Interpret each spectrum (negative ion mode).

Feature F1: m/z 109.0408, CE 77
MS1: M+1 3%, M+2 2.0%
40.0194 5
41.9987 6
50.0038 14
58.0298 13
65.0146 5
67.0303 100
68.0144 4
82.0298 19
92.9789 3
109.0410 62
Composition C5H5N2O-; not identified further. Observed at 19.4 min.
Annotated peaks: m/z 40.0194 C2H2N- (C3H3NO lost) | m/z 41.9987 CNO- (C4H5N lost) | m/z 50.0038 C3N- (C2H5NO lost) | m/z 65.0146 C3HN2- (C2H4O lost) | m/z 67.0303 C3H3N2- (C2H2O lost) | m/z 68.0144 C3H2NO- (C2H3N lost) | m/z 82.0298 C4H4NO- (HCN lost) | m/z 109.0410 C5H5N2O- (precursor)

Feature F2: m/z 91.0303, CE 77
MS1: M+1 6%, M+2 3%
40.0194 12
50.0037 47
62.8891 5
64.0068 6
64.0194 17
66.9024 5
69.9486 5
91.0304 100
Composition C5H3N2-; not identified further. Observed at 19.4 min.
Annotated peaks: m/z 50.0037 C3N- (C2H3N lost) | m/z 64.0068 C3N2-• | m/z 64.0194 C4H2N- (HCN lost) | m/z 91.0304 C5H3N2- (precursor)

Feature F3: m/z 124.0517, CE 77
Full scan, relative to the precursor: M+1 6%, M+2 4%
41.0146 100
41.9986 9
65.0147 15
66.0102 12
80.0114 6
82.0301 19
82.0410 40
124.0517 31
Likely formula C5H7N3O ([M-H]-, ion C5H6N3O-). Observed at 19.4 min.
Possible structures for C5H7N3O [M-H]- (probability): CC1=NC(=N)NC(=O)C1 (in silico), p=0.06 | 6-amino-2-imino-3H-pyridin-4-ol, N=C1CC(O)=CC(N)=N1, p=0.04 | other, p=0.90
Annotated peaks: m/z 41.9986 CNO- (C4H6N2 lost) | m/z 65.0147 C3HN2- (C2H5NO lost) | m/z 82.0301 C4H4NO- (CH2N2 lost) | m/z 82.0410 C3H4N3- (C2H2O lost) | m/z 124.0517 C5H6N3O- (precursor)

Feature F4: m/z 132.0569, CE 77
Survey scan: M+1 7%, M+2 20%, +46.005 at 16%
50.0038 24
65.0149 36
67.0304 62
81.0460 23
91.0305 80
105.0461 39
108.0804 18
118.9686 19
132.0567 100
Composition C7H6N3-; not identified further. Observed at 19.4 min.
Annotated peaks: m/z 50.0038 C3N- (C4H6N2 lost) | m/z 65.0149 C3HN2- (C4H5N lost) | m/z 67.0304 C3H3N2- (C4H3N lost) | m/z 91.0305 C5H3N2- (C2H3N lost) | m/z 105.0461 C6H5N2- (HCN lost) | m/z 132.0567 C7H6N3- (precursor)

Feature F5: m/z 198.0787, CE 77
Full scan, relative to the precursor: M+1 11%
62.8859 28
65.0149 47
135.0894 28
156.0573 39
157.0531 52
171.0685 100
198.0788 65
Likely formula C10H9N5 ([M-H]-, ion C10H8N5-). Observed at 19.4 min.
Annotated peaks: m/z 65.0149 C3HN2- | m/z 156.0573 C9H6N3- (CH2N2 lost) | m/z 157.0531 C8H5N4- (C2H3N lost) | m/z 171.0685 C9H7N4- (HCN lost) | m/z 198.0788 C10H8N5- (precursor)

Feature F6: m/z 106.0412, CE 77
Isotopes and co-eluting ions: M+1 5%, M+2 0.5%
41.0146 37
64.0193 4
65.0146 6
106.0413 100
Likely formula C5H5N3 ([M-H]-, ion C5H4N3-). Observed at 19.4 min.
Possible structures for C5H5N3 [M-H]- (probability): 5-ethynyl-1H-imidazol-2-amine, C#Cc1cnc(N)[nH]1, p=0.10 | CC(CC#N)=NC#N (in silico), p=0.04 | other, p=0.86
Annotated peaks: m/z 64.0193 C4H2N- (CH2N2 lost) | m/z 65.0146 C3HN2- (C2H3N lost) | m/z 106.0413 C5H4N3- (precursor)

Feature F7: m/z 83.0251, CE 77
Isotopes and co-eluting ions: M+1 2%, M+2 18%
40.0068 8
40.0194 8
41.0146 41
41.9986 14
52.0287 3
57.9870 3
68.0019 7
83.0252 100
Likely formula C3H4N2O ([M-H]-, ion C3H3N2O-). Observed at 19.4 min.
Possible structures for C3H4N2O [M-H]- (probability): N-cyanoacetamide, CC(=O)NC#N, p=0.31 | other, p=0.69
Annotated peaks: m/z 40.0194 C2H2N- (HNCO lost) | m/z 41.9986 CNO- (C2H3N lost) | m/z 68.0019 C2N2O-• | m/z 83.0252 C3H3N2O- (precursor)

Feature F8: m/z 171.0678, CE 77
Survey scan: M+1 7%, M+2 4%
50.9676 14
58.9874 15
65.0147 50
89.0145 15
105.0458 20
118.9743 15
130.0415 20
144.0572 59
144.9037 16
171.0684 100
Composition C9H7N4-; not identified further. Observed at 19.4 min.
Annotated peaks: m/z 65.0147 C3HN2- | m/z 105.0458 C6H5N2- (C3H2N2 lost) | m/z 130.0415 C7H4N3- (C2H3N lost) | m/z 144.0572 C8H6N3- (HCN lost) | m/z 171.0684 C9H7N4- (precursor)

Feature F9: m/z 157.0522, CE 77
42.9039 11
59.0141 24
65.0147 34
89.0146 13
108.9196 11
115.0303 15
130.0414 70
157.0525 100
Likely formula C8H6N4 ([M-H]-, ion C8H5N4-). Observed at 19.4 min.
Possible structures for C8H6N4 [M-H]- (probability): [3-(cyanoamino)phenyl]cyanamide, N#CNc1cccc(NC#N)c1, p=0.06 | [2-(cyanoamino)phenyl]cyanamide, N#CNc1ccccc1NC#N, p=0.06 | quinoxaline-2,3-diimine, N=C1N=c2ccccc2=NC1=N, p=0.05 | [4-(cyanoamino)phenyl]cyanamide, N#CNc1ccc(NC#N)cc1, p=0.04 | other, p=0.79
Annotated peaks: m/z 65.0147 C3HN2- (C5H4N2 lost) | m/z 130.0414 C7H4N3- (HCN lost) | m/z 157.0525 C8H5N4- (precursor)

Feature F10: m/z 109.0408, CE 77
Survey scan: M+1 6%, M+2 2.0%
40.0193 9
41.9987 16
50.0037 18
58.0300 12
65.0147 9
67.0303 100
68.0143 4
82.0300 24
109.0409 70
Likely formula C5H6N2O ([M-H]-, ion C5H5N2O-). Observed at 19.4 min.
Possible structures for C5H6N2O [M-H]- (probability): N-[(Z)-2-cyanoethenyl]acetamide, CC(=O)NC=CC#N, p=0.30 | N-(1-cyanoethenyl)acetamide, C=C(C#N)NC(C)=O, p=0.08 | other, p=0.62
Annotated peaks: m/z 40.0193 C2H2N- (C3H3NO lost) | m/z 41.9987 CNO- (C4H5N lost) | m/z 50.0037 C3N- (C2H5NO lost) | m/z 65.0147 C3HN2- (C2H4O lost) | m/z 67.0303 C3H3N2- (C2H2O lost) | m/z 68.0143 C3H2NO- (C2H3N lost) | m/z 82.0300 C4H4NO- (HCN lost) | m/z 109.0409 C5H5N2O- (precursor)

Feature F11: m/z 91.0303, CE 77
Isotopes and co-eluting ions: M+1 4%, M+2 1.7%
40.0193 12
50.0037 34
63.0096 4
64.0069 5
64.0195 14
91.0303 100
Composition C5H3N2-; not identified further. Observed at 19.4 min.
Annotated peaks: m/z 50.0037 C3N- (C2H3N lost) | m/z 64.0069 C3N2-• | m/z 64.0195 C4H2N- (HCN lost) | m/z 91.0303 C5H3N2- (precursor)

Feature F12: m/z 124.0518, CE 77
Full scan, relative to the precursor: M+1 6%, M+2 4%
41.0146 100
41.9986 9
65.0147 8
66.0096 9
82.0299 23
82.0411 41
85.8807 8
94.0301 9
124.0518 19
Composition C5H6N3O-; not identified further. Observed at 19.4 min.
Annotated peaks: m/z 41.9986 CNO- (C4H6N2 lost) | m/z 65.0147 C3HN2- (C2H5NO lost) | m/z 82.0299 C4H4NO- (CH2N2 lost) | m/z 82.0411 C3H4N3- (C2H2O lost) | m/z 124.0518 C5H6N3O- (precursor)

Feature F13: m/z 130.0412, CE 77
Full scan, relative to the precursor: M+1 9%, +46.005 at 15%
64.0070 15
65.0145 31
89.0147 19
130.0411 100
Likely formula C7H5N3 ([M-H]-, ion C7H4N3-). Likely class: Organonitrogen compounds. Observed at 19.4 min.
Possible structures for C7H5N3 [M-H]- (probability): 2-methylprop-1-ene-1,1,3-tricarbonitrile, CC(CC#N)=C(C#N)C#N, p=0.20 | 2-(1,3-dihydropyrrol-2-ylidene)propanedinitrile, N#CC(C#N)=C1CC=CN1, p=0.08 | but-2-ene-1,1,4-tricarbonitrile, N#CCC=CC(C#N)C#N, p=0.05 | other, p=0.67
Annotated peaks: m/z 64.0070 C3N2-• | m/z 65.0145 C3HN2- (C4H3N lost) | m/z 130.0411 C7H4N3- (precursor)

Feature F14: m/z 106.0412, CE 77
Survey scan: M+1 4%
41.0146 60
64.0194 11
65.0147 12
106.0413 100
Likely formula C5H5N3 ([M-H]-, ion C5H4N3-). Observed at 19.5 min.
Possible structures for C5H5N3 [M-H]- (probability): 5-ethynyl-1H-imidazol-2-amine, C#Cc1cnc(N)[nH]1, p=0.10 | CC(CC#N)=NC#N (in silico), p=0.04 | other, p=0.86
Annotated peaks: m/z 64.0194 C4H2N- (CH2N2 lost) | m/z 65.0147 C3HN2- (C2H3N lost) | m/z 106.0413 C5H4N3- (precursor)

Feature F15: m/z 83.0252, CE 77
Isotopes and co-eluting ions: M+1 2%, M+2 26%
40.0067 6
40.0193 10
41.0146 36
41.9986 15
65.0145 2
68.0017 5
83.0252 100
Composition C3H3N2O-; not identified further. Observed at 19.5 min.
Annotated peaks: m/z 40.0193 C2H2N- (HNCO lost) | m/z 41.9986 CNO- (C2H3N lost) | m/z 65.0145 C3HN2- (H2O lost) | m/z 68.0017 C2N2O-• | m/z 83.0252 C3H3N2O- (precursor)

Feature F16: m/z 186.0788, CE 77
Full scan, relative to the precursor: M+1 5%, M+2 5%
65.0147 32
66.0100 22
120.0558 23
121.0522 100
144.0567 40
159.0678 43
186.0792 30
Likely formula C9H9N5 ([M-H]-, ion C9H8N5-). Observed at 19.5 min.
Annotated peaks: m/z 65.0147 C3HN2- | m/z 121.0522 C5H5N4- (C4H3N lost) | m/z 144.0567 C8H6N3- (CH2N2 lost) | m/z 159.0678 C8H7N4- (HCN lost) | m/z 186.0792 C9H8N5- (precursor)

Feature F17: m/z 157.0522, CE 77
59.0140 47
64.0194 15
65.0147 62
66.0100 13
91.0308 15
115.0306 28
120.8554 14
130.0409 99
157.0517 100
Likely formula C8H6N4 ([M-H]-, ion C8H5N4-). Observed at 19.5 min.
Possible structures for C8H6N4 [M-H]- (probability): [3-(cyanoamino)phenyl]cyanamide, N#CNc1cccc(NC#N)c1, p=0.06 | [2-(cyanoamino)phenyl]cyanamide, N#CNc1ccccc1NC#N, p=0.06 | quinoxaline-2,3-diimine, N=C1N=c2ccccc2=NC1=N, p=0.05 | [4-(cyanoamino)phenyl]cyanamide, N#CNc1ccc(NC#N)cc1, p=0.04 | other, p=0.79
Annotated peaks: m/z 64.0194 C4H2N- (C4H3N3 lost) | m/z 65.0147 C3HN2- (C5H4N2 lost) | m/z 91.0308 C5H3N2- (C3H2N2 lost) | m/z 130.0409 C7H4N3- (HCN lost) | m/z 157.0517 C8H5N4- (precursor)

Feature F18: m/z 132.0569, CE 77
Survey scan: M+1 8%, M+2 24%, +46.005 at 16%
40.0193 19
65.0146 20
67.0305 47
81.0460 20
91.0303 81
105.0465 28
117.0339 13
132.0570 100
Likely formula C7H7N3 ([M-H]-, ion C7H6N3-). Observed at 19.5 min.
Possible structures for C7H7N3 [M-H]- (probability): imidazo[1,2-a]pyridin-5-amine, Nc1cccc2nccn12, p=0.09 | 1-(1H-pyrrol-2-yl)imidazole, c1c[nH]c(-n2ccnc2)c1, p=0.08 | 1-(1H-pyrrol-3-yl)imidazole, c1cn(-c2cc[nH]c2)cn1, p=0.03 | other, p=0.80
Annotated peaks: m/z 40.0193 C2H2N- (C5H4N2 lost) | m/z 65.0146 C3HN2- (C4H5N lost) | m/z 67.0305 C3H3N2- (C4H3N lost) | m/z 91.0303 C5H3N2- (C2H3N lost) | m/z 105.0465 C6H5N2- (HCN lost) | m/z 132.0570 C7H6N3- (precursor)

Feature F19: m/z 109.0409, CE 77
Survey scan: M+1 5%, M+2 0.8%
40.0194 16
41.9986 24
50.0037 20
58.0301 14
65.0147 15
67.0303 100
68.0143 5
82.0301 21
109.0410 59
Likely formula C5H6N2O ([M-H]-, ion C5H5N2O-). Observed at 19.5 min.
Possible structures for C5H6N2O [M-H]- (probability): N-[(Z)-2-cyanoethenyl]acetamide, CC(=O)NC=CC#N, p=0.30 | N-(1-cyanoethenyl)acetamide, C=C(C#N)NC(C)=O, p=0.08 | other, p=0.62
Annotated peaks: m/z 40.0194 C2H2N- (C3H3NO lost) | m/z 41.9986 CNO- (C4H5N lost) | m/z 50.0037 C3N- (C2H5NO lost) | m/z 65.0147 C3HN2- (C2H4O lost) | m/z 67.0303 C3H3N2- (C2H2O lost) | m/z 68.0143 C3H2NO- (C2H3N lost) | m/z 82.0301 C4H4NO- (HCN lost) | m/z 109.0410 C5H5N2O- (precursor)

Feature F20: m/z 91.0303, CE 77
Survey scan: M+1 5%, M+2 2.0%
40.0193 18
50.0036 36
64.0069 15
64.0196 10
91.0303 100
Composition C5H3N2-; not identified further. Observed at 19.5 min.
Annotated peaks: m/z 50.0036 C3N- (C2H3N lost) | m/z 64.0069 C3N2-• | m/z 64.0196 C4H2N- (HCN lost) | m/z 91.0303 C5H3N2- (precursor)

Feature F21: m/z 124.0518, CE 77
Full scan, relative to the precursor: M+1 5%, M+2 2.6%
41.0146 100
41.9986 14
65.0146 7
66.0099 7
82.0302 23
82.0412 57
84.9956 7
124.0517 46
Composition C5H6N3O-; not identified further. Observed at 19.5 min.
Annotated peaks: m/z 41.9986 CNO- (C4H6N2 lost) | m/z 65.0146 C3HN2- (C2H5NO lost) | m/z 82.0302 C4H4NO- (CH2N2 lost) | m/z 82.0412 C3H4N3- (C2H2O lost) | m/z 124.0517 C5H6N3O- (precursor)

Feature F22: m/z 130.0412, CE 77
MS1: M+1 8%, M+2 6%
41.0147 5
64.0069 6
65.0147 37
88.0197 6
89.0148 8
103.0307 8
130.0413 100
Composition C7H4N3-; not identified further. Observed at 19.5 min.
Annotated peaks: m/z 64.0069 C3N2-• | m/z 65.0147 C3HN2- (C4H3N lost) | m/z 130.0413 C7H4N3- (precursor)

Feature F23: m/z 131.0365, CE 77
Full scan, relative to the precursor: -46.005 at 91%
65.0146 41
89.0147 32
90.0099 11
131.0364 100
Composition C6H3N4-; not identified further. Likely class: Organonitrogen compounds. Observed at 19.5 min.
Annotated peaks: m/z 65.0146 C3HN2- (C3H2N2 lost) | m/z 90.0099 C4N3- (C2H3N lost) | m/z 131.0364 C6H3N4- (precursor)

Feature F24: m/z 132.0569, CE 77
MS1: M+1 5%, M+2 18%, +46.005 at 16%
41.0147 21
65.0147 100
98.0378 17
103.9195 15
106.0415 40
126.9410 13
Composition C7H6N3-; not identified further. Observed at 19.5 min.
Annotated peaks: m/z 65.0147 C3HN2- (C4H5N lost) | m/z 106.0415 C5H4N3- (C2H2 lost)

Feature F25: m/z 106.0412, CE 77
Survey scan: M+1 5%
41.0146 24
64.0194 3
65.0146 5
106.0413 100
Likely formula C5H5N3 ([M-H]-, ion C5H4N3-). Observed at 19.5 min.
Annotated peaks: m/z 64.0194 C4H2N- (CH2N2 lost) | m/z 65.0146 C3HN2- (C2H3N lost) | m/z 106.0413 C5H4N3- (precursor)

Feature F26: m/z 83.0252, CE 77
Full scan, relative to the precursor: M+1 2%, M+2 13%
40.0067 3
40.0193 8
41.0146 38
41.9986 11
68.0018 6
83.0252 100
Composition C3H3N2O-; not identified further. Observed at 19.5 min.
Annotated peaks: m/z 40.0193 C2H2N- (HNCO lost) | m/z 41.9986 CNO- (C2H3N lost) | m/z 68.0018 C2N2O-• | m/z 83.0252 C3H3N2O- (precursor)

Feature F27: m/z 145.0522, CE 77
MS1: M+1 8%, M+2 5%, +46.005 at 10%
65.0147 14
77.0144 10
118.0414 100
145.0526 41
Likely formula C7H6N4 ([M-H]-, ion C7H5N4-). Observed at 19.5 min.
Annotated peaks: m/z 65.0147 C3HN2- (C4H4N2 lost) | m/z 77.0144 C4HN2- (C3H4N2 lost) | m/z 118.0414 C6H4N3- (HCN lost) | m/z 145.0526 C7H5N4- (precursor)

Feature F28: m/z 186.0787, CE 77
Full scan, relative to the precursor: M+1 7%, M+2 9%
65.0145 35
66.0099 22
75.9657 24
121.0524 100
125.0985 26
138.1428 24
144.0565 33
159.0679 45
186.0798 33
Likely formula C9H9N5 ([M-H]-, ion C9H8N5-). Observed at 19.5 min.
Annotated peaks: m/z 65.0145 C3HN2- | m/z 121.0524 C5H5N4- (C4H3N lost) | m/z 144.0565 C8H6N3- (CH2N2 lost) | m/z 159.0679 C8H7N4- (HCN lost) | m/z 186.0798 C9H8N5- (precursor)

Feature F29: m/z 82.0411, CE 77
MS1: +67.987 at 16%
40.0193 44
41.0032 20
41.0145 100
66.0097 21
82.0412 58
Composition C3H4N3-; not identified further. Observed at 19.6 min.
Annotated peaks: m/z 40.0193 C2H2N- (CH2N2 lost) | m/z 82.0412 C3H4N3- (precursor)

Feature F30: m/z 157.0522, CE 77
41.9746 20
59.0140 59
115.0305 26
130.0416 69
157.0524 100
Likely formula C8H6N4 ([M-H]-, ion C8H5N4-). Observed at 19.6 min.
Possible structures for C8H6N4 [M-H]- (probability): [3-(cyanoamino)phenyl]cyanamide, N#CNc1cccc(NC#N)c1, p=0.06 | [2-(cyanoamino)phenyl]cyanamide, N#CNc1ccccc1NC#N, p=0.06 | quinoxaline-2,3-diimine, N=C1N=c2ccccc2=NC1=N, p=0.05 | [4-(cyanoamino)phenyl]cyanamide, N#CNc1ccc(NC#N)cc1, p=0.04 | other, p=0.79
Annotated peaks: m/z 130.0416 C7H4N3- (HCN lost) | m/z 157.0524 C8H5N4- (precursor)

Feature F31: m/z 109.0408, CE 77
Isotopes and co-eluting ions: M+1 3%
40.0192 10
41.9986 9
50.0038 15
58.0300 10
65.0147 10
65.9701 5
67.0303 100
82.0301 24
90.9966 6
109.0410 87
Likely formula C5H6N2O ([M-H]-, ion C5H5N2O-). Observed at 19.6 min.
Possible structures for C5H6N2O [M-H]- (probability): N-[(Z)-2-cyanoethenyl]acetamide, CC(=O)NC=CC#N, p=0.30 | N-(1-cyanoethenyl)acetamide, C=C(C#N)NC(C)=O, p=0.08 | other, p=0.62
Annotated peaks: m/z 40.0192 C2H2N- (C3H3NO lost) | m/z 41.9986 CNO- (C4H5N lost) | m/z 50.0038 C3N- (C2H5NO lost) | m/z 65.0147 C3HN2- (C2H4O lost) | m/z 67.0303 C3H3N2- (C2H2O lost) | m/z 82.0301 C4H4NO- (HCN lost) | m/z 109.0410 C5H5N2O- (precursor)

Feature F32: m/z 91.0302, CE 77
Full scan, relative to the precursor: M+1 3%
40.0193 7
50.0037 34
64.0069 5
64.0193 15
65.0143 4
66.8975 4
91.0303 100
Composition C5H3N2-; not identified further. Observed at 19.6 min.
Annotated peaks: m/z 50.0037 C3N- (C2H3N lost) | m/z 64.0069 C3N2-• | m/z 64.0193 C4H2N- (HCN lost) | m/z 65.0143 C3HN2- (C2H2 lost) | m/z 91.0303 C5H3N2- (precursor)

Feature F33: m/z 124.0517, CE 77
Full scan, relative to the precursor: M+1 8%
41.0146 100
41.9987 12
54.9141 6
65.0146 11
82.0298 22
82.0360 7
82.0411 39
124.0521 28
Composition C5H6N3O-; not identified further. Observed at 19.6 min.
Annotated peaks: m/z 41.9987 CNO- (C4H6N2 lost) | m/z 65.0146 C3HN2- (C2H5NO lost) | m/z 82.0298 C4H4NO- (CH2N2 lost) | m/z 82.0411 C3H4N3- (C2H2O lost) | m/z 124.0521 C5H6N3O- (precursor)

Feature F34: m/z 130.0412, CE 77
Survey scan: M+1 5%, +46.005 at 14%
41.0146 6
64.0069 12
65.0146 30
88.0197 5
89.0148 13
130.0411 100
Composition C7H4N3-; not identified further. Observed at 19.6 min.
Annotated peaks: m/z 64.0069 C3N2-• | m/z 65.0146 C3HN2- (C4H3N lost) | m/z 130.0411 C7H4N3- (precursor)

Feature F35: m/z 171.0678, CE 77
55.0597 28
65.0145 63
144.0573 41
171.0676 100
Likely formula C9H8N4 ([M-H]-, ion C9H7N4-). Observed at 19.6 min.
Annotated peaks: m/z 65.0145 C3HN2- | m/z 144.0573 C8H6N3- (HCN lost) | m/z 171.0676 C9H7N4- (precursor)

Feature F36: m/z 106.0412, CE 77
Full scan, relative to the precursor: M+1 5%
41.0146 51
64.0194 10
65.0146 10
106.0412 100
Likely formula C5H5N3 ([M-H]-, ion C5H4N3-). Observed at 19.6 min.
Annotated peaks: m/z 64.0194 C4H2N- (CH2N2 lost) | m/z 65.0146 C3HN2- (C2H3N lost) | m/z 106.0412 C5H4N3- (precursor)

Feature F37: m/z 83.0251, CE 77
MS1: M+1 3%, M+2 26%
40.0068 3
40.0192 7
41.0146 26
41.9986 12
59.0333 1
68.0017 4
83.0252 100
Composition C3H3N2O-; not identified further. Observed at 19.6 min.
Annotated peaks: m/z 40.0192 C2H2N- (HNCO lost) | m/z 41.9986 CNO- (C2H3N lost) | m/z 68.0017 C2N2O-• | m/z 83.0252 C3H3N2O- (precursor)

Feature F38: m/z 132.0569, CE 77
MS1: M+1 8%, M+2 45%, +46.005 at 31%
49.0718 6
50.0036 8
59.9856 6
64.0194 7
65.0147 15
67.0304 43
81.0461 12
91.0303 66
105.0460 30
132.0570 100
Composition C7H6N3-; not identified further. Observed at 19.6 min.
Annotated peaks: m/z 50.0036 C3N- (C4H6N2 lost) | m/z 64.0194 C4H2N- (C3H4N2 lost) | m/z 65.0147 C3HN2- (C4H5N lost) | m/z 67.0304 C3H3N2- (C4H3N lost) | m/z 91.0303 C5H3N2- (C2H3N lost) | m/z 105.0460 C6H5N2- (HCN lost) | m/z 132.0570 C7H6N3- (precursor)

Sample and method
Source: Escherichia coli
Mass spectrometer: Thermo Orbitrap Exploris 240
This injection: strain: clinical isolate; time: 4 h; material: bacterial cell pellet; dose: 4x MIC
Study: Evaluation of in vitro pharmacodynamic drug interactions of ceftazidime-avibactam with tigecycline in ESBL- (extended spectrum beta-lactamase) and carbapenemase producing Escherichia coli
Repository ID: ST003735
